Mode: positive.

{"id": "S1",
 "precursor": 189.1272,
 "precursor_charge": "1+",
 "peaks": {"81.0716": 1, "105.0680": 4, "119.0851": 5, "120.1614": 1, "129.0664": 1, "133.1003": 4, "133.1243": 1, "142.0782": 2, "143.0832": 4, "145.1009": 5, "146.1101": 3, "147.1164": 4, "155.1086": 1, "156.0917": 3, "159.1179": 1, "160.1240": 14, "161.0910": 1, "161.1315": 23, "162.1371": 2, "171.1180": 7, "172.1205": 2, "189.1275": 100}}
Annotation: Composition C13H17O+; not identified further. Estimated probability 1.00. tR 7.2 min.

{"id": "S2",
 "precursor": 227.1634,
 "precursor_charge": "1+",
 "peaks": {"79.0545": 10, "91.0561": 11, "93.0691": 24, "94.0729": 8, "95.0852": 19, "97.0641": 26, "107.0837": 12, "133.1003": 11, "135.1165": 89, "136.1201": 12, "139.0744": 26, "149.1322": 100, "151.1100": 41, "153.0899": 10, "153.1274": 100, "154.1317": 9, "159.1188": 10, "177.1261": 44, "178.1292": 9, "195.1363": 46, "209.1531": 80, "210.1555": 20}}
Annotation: Level 3: related to the [M+H]+ ion of Methyl jasmonate, CCC=CCC1C(=O)CCC1CC(=O)OC, with +H2 (+2.0157 Da). (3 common, 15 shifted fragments) That gives C13H22O3 ([M+H]+). The formula is firmer than the structure. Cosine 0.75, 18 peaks. tR 6.3 min.

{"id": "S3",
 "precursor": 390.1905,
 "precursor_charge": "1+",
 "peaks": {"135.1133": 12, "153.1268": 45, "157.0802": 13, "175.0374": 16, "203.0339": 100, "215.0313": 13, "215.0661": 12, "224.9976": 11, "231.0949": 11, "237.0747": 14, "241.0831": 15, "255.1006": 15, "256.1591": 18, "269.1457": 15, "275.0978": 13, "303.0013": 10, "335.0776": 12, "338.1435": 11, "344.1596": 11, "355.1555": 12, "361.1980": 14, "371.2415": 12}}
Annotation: Likely formula C21H24O6 ([M+NH4]+, ion C21H28NO6+). Likely class: Coumarins and derivatives. Estimated probability 0.92. tR 4.7 min.
Candidates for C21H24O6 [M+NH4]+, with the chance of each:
6',7'-Dihydroxybergamottin, CC(=CCOc1c2ccoc2cc2oc(=O)ccc12)CCC(O)C(C)(C)O: 0.46
CC(=CCOc1cc(=O)oc2cc3occc3cc12)CCC(O)C(C)(C)O: 0.09
CC(=CCOc1c2occc2cc2ccc(=O)oc12)CCC(O)C(C)(C)O: 0.07
CC(=CCOc1c2occc2cc2ccc(=O)oc12)CC(O)CC(C)(C)O: 0.06
something else: 0.32

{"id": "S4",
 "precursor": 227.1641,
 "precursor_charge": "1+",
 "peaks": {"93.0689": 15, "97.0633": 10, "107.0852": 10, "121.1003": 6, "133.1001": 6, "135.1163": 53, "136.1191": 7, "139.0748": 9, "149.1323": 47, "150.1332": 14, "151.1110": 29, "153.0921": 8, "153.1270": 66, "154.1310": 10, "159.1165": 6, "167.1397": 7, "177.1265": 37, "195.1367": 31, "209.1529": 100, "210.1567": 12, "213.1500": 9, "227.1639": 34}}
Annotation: Composition C13H23O3+; not identified further. Estimated probability 1.00. tR 5.9 min.

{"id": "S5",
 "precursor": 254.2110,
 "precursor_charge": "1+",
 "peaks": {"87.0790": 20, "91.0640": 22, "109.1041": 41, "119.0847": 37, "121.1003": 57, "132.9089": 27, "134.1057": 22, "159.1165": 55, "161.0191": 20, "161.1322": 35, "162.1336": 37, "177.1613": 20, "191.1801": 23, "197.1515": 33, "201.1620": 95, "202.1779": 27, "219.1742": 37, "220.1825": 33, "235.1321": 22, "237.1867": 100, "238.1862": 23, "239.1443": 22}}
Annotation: Composition C15H28NO2+; not identified further. Estimated probability 0.98. tR 5.3 min.

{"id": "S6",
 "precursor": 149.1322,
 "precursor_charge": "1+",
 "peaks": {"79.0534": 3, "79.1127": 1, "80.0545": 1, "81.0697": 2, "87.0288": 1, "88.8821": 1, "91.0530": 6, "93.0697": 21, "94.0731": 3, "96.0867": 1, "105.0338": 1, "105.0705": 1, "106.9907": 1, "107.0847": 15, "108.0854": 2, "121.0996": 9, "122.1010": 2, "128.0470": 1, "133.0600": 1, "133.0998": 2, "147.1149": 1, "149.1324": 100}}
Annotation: Composition C11H17+; not identified further. Estimated probability 1.00. tR 5.4 min.

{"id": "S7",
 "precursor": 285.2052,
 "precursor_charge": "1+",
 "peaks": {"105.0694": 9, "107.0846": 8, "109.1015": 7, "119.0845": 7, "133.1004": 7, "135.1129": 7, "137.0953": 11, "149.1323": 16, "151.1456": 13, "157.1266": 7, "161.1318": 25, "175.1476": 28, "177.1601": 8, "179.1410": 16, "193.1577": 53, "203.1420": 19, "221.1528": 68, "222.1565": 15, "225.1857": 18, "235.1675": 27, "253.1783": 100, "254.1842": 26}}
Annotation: Likely formula C16H28O4 ([M+H]+, ion C16H29O4+). Estimated probability 0.95. tR 6.6 min.

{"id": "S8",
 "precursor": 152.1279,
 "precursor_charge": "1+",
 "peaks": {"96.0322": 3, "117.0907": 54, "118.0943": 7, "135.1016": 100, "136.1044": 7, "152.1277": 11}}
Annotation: Likely formula C6H14O3 ([M+NH4]+, ion C6H18NO3+). Likely class: Organooxygen compounds. Estimated probability 0.96. tR 0.8 min.
Candidates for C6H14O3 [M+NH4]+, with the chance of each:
2-(2-Ethoxyethoxy)ethanol, CCOCCOCCO: 0.27
1,1'-oxydi-2-propanol, CC(O)COCC(C)O: 0.06
3-(3-hydroxypropoxy)propan-1-ol, OCCCOCCCO: 0.05
something else: 0.62

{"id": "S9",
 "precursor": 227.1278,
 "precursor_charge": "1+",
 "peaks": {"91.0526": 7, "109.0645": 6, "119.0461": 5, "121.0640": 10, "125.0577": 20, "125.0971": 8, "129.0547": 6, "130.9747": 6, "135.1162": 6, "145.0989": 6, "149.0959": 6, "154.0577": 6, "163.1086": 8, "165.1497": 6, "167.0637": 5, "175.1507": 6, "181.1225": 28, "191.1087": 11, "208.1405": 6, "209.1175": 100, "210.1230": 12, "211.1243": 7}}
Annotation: Composition C12H19O4+; not identified further. Estimated probability 0.98. tR 3.7 min.

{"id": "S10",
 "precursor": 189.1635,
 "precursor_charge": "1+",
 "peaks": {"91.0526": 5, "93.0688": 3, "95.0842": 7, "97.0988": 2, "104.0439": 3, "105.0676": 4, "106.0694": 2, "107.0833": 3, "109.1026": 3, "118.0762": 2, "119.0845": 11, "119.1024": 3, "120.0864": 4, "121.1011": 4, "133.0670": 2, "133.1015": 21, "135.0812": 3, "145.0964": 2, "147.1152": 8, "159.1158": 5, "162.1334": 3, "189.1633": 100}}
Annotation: Composition C14H21+; not identified further. Another ion of the same compound would help confirm this. Estimated probability 0.91. tR 6.4 min.

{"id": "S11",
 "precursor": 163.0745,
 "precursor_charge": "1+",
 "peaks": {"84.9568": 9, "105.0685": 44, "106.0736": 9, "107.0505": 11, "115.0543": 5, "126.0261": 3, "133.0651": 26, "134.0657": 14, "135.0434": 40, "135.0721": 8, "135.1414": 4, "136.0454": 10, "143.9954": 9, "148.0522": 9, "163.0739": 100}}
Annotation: Composition C10H11O2+; not identified further. Likely class: Benzodioxoles. Estimated probability 1.00. tR 4.0 min.
Candidates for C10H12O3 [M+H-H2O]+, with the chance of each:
1-(1,3-benzodioxol-5-yl)propan-2-ol, CC(O)Cc1ccc2c(c1)OCO2: 0.08
1-(3,4-Methylenedioxyphenyl)-propane-1-ol, CCC(O)c1ccc2c(c1)OCO2: 0.06
CC(O)Cc1ccc2cc1OCO2: 0.06
1-(1,3-benzodioxol-4-yl)propan-1-ol, CCC(O)c1cccc2c1OCO2: 0.04
something else: 0.76

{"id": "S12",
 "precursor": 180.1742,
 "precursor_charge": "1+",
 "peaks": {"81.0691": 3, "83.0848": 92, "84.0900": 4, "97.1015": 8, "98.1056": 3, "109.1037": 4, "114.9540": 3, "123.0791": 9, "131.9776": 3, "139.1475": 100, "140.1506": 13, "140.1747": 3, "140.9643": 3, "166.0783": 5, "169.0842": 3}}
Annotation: Composition C12H22N+; not identified further. Estimated probability 0.96. tR 5.1 min.

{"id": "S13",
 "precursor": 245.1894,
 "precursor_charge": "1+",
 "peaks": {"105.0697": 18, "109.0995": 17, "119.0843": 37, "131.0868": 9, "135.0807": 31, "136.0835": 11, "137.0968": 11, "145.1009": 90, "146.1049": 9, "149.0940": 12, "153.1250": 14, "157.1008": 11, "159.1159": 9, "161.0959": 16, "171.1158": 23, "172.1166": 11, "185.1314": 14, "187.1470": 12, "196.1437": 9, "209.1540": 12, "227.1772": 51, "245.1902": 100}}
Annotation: Ion formula probably C17H25O+. Estimated probability 0.81. tR 6.8 min.

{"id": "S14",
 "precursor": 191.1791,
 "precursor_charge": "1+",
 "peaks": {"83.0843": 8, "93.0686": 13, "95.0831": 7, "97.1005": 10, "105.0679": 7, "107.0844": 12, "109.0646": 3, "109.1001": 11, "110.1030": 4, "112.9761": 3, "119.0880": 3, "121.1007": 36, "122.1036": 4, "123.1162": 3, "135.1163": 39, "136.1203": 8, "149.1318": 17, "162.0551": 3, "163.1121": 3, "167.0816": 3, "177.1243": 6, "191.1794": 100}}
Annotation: Composition C14H23+; not identified further. Estimated probability 1.00. tR 6.3 min.

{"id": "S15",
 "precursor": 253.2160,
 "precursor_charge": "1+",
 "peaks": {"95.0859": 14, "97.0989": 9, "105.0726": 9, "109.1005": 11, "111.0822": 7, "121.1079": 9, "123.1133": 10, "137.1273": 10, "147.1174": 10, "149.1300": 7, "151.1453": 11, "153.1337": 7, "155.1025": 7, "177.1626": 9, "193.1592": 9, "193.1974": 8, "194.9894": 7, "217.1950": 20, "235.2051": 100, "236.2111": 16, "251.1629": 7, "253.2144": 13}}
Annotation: Composition C16H29O2+; not identified further. Estimated probability 0.93. tR 6.8 min.

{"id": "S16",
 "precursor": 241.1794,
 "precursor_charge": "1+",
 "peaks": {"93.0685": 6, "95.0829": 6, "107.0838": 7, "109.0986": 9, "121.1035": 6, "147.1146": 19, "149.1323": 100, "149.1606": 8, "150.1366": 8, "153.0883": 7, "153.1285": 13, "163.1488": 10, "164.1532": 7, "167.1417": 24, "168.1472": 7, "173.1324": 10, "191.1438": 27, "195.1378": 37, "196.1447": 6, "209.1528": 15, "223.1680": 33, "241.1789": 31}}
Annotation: Composition C14H25O3+; not identified further. Estimated probability 0.93. tR 5.7 min.

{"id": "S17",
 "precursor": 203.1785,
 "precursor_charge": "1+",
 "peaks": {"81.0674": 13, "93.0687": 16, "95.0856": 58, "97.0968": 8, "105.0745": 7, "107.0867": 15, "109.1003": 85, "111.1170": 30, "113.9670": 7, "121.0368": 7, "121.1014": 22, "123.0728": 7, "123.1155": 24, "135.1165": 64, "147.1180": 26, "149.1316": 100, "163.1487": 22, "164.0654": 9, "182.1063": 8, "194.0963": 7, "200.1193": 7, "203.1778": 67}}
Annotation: Composition C15H23+; not identified further. Estimated probability 1.00. tR 6.6 min.
Candidates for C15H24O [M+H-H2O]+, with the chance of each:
2,6-di-tert-butyl-4-methylphenol, Cc1cc(C(C)(C)C)c(O)c(C(C)(C)C)c1: 0.30
something else: 0.70

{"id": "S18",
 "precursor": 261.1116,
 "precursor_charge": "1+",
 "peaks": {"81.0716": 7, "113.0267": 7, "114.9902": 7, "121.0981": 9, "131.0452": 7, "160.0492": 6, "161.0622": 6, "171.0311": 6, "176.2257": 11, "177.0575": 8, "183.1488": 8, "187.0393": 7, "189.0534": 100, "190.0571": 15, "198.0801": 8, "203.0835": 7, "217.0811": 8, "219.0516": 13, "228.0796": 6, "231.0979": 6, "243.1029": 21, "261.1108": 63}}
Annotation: Composition C15H17O4+; not identified further. Likely class: Coumarins and derivatives. May be an in-source fragment. Estimated probability 0.99. tR 3.5 min.

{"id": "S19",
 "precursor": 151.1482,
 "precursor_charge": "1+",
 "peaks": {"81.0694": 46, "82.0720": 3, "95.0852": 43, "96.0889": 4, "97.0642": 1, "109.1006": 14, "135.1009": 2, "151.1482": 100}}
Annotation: Composition C11H19+; not identified further. Estimated probability 1.00. tR 5.5 min.

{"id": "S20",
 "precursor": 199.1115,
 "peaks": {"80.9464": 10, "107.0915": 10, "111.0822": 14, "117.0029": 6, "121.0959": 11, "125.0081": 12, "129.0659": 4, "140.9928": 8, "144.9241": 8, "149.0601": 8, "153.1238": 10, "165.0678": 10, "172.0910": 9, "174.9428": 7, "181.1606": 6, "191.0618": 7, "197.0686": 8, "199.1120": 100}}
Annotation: Unknown. tR 5.7 min.

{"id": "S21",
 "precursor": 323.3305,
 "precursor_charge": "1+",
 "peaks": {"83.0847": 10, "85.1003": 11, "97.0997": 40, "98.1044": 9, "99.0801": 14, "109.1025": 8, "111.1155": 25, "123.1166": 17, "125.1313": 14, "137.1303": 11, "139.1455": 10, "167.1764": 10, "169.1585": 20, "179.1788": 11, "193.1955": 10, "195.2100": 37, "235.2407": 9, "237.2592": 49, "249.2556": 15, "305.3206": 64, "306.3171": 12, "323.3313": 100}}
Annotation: Ion formula probably C22H43O+. Estimated probability 0.67. tR 5.9 min.

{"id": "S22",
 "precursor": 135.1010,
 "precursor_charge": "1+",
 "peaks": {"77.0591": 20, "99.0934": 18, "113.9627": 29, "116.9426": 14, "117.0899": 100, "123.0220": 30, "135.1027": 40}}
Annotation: Likely formula C6H14O3 ([M+H]+, ion C6H15O3+). Likely class: Organooxygen compounds. Estimated probability 0.94. tR 2.6 min.
Candidates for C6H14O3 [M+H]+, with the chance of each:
3-(3-hydroxypropoxy)propan-1-ol, OCCCOCCCO: 0.08
poly(propylene glycol) macromolecule, CC(O)COC(C)CO: 0.04
2-(1-hydroxypropan-2-yloxy)propan-1-ol, CC(CO)OC(C)CO: 0.04
something else: 0.84

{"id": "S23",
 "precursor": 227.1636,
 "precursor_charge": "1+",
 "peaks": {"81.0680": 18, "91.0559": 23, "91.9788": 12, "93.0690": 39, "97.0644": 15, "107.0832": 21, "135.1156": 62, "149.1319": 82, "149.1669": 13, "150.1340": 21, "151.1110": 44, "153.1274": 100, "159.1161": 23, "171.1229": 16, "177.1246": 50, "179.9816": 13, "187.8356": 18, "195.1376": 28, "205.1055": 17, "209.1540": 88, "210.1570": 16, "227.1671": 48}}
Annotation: Composition C13H23O3+; not identified further. Estimated probability 0.99. tR 6.9 min.
Candidates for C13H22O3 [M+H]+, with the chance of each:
Methyl dihydrojasmonate, CCCCCC1C(=O)CCC1CC(=O)OC: 0.32
methyl 2-[2-(3-methylbutyl)-3-oxocyclopentyl]acetate, COC(=O)CC1CCC(=O)C1CCC(C)C: 0.07
Methyl cucurbate, CCC=CCC1C(O)CCC1CC(=O)OC: 0.05
something else: 0.56

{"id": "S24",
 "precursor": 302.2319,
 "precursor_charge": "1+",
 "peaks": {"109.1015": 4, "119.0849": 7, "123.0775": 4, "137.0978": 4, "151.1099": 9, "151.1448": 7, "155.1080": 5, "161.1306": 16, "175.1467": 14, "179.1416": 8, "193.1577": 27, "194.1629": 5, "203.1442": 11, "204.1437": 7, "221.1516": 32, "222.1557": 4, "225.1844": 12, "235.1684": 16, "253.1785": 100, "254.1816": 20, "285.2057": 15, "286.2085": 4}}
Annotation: Likely formula C16H28O4 ([M+NH4]+, ion C16H32NO4+). Estimated probability 0.96. tR 6.6 min.

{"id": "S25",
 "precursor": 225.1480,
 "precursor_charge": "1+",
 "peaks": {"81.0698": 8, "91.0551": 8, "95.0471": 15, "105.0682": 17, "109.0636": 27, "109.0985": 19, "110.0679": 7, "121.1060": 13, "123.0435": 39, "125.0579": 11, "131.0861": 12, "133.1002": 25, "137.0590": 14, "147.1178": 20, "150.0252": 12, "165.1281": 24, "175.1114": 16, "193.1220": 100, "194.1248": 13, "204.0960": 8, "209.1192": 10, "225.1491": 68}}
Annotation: Likely formula C13H20O3 ([M+H]+, ion C13H21O3+). Estimated probability 0.96. tR 4.4 min.

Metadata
Source given for the study: Homo sapiens
Mass spectrometer: maXis
Material: personal beauty product
Method: UPLC-Q-TOF maXis positive mode
Dataset: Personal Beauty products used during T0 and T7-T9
